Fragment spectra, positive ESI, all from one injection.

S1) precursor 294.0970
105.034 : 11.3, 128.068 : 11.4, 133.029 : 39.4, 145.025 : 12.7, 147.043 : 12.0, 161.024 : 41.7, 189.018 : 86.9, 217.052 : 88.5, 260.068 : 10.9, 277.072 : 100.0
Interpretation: Ion formula C14H16NO6+; adduct and structure open. Estimated probability 0.92. RT 2.4 min.
Assigned peaks: 105.034 = C7H5O+ | 133.029 = C8H5O2+ | 147.043 = C9H7O2+ | 161.024 = C9H5O3+ | 217.052 = C12H9O4+ loss of C2H7NO2 | 277.072 = C14H13O6+ loss of NH3

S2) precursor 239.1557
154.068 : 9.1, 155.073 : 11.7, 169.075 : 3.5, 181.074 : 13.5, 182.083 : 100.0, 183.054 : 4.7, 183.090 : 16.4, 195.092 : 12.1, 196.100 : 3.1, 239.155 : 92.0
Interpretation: Ion formula C16H19N2+; adduct and structure open. Estimated probability 1.00. RT 2.6 min.
Assigned peaks: 181.074 = C12H9N2+ loss of C4H10 | 183.090 = C12H11N2+ loss of C4H8 | 195.092 = C13H11N2+ loss of C3H8 | 239.155 = precursor

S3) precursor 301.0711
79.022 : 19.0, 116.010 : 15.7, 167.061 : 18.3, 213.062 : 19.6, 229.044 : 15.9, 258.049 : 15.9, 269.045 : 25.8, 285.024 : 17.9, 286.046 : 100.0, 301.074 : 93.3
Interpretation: Ion formula C16H13O6+; adduct and structure open. Estimated probability 0.99. RT 2.9 min.
Assigned peaks: 269.045 = C15H9O5+ loss of CH4O

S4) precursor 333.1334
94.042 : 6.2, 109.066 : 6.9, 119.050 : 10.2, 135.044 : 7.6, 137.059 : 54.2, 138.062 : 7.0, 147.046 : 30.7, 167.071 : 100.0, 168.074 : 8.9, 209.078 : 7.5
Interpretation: Ion formula C18H21O6+; adduct and structure open. Estimated probability 1.00. RT 2.9 min.
Assigned peaks: 109.066 = C7H9O+ | 119.050 = C8H7O+ | 135.044 = C8H7O2+ | 137.059 = C8H9O2+ | 147.046 = C9H7O2+ | 167.071 = C9H11O3+

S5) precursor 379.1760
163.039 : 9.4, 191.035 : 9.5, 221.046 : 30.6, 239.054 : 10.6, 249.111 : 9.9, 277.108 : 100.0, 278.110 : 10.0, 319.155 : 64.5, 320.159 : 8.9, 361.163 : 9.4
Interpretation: C20H27O7+; most likely C20H26O7 as [M+H]+. No structure assigned. Estimated probability 0.96. RT 3.5 min.
Assigned peaks: 163.039 = C9H7O3+ | 191.035 = C10H7O4+ | 221.046 = C11H9O5+ | 239.054 = C11H11O6+ | 249.111 = C14H17O4+ | 277.108 = C15H17O5+ | 319.155 = C18H23O5+ loss of C2H4O2 | 361.163 = C20H25O6+ loss of H2O

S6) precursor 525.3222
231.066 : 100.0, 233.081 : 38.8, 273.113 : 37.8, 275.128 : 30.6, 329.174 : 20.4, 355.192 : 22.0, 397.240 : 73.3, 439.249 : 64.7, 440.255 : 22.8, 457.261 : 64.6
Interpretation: C32H45O6+; most likely C32H44O6 as [M+H]+. No structure assigned. Estimated probability 0.93. RT 4.4 min.
Assigned peaks: 231.066 = C13H11O4+ | 233.081 = C13H13O4+ | 273.113 = C16H17O4+ | 275.128 = C16H19O4+ | 329.174 = C20H25O4+ | 355.192 = C22H27O4+ | 397.240 = C25H33O4+ | 439.249 = C27H35O5+ loss of C5H10O | 457.261 = C27H37O6+ loss of C5H8

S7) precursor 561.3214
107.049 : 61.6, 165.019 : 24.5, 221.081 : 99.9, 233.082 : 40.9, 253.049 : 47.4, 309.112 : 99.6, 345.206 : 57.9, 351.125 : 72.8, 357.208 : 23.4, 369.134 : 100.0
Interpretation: C35H45O6+; most likely C35H44O6 as [M+H]+. No structure assigned. Likely class: Phenylpropanoic acids. Estimated probability 0.96. RT 4.4 min.
Possible structures for C35H44O6 [M+H]+ (probability): Brasiliensophyllic acid b, C=C(C)C1CC(CC2(CC=C(C)C)C(=O)C3=C(OC(C)C(C)C3=O)C(C(CC(=O)O)c3ccccc3)=C2O)C1(C)C, p=0.29 | C=C(C)C(CC=C(C)C)CC1(CC=C(C)C)C(=O)C(C(CC(=O)O)c2ccccc2)=C(O)C2=C1OC(C)C(C)C2=O, p=0.22 | other, p=0.49
Assigned peaks: 107.049 = C7H7O+ | 165.019 = C8H5O4+ | 221.081 = C12H13O4+ | 233.082 = C13H13O4+ | 253.049 = C15H9O4+ | 309.112 = C19H17O4+ | 345.206 = C21H29O4+ | 351.125 = C21H19O5+ | 357.208 = C22H29O4+ | 369.134 = C21H21O6+

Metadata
Mass spectrometer: Maxis II HD Bruker q-TOF
Run type: standard
Material: 3-(1-carboxyethenoxy)benzoic acid
Study: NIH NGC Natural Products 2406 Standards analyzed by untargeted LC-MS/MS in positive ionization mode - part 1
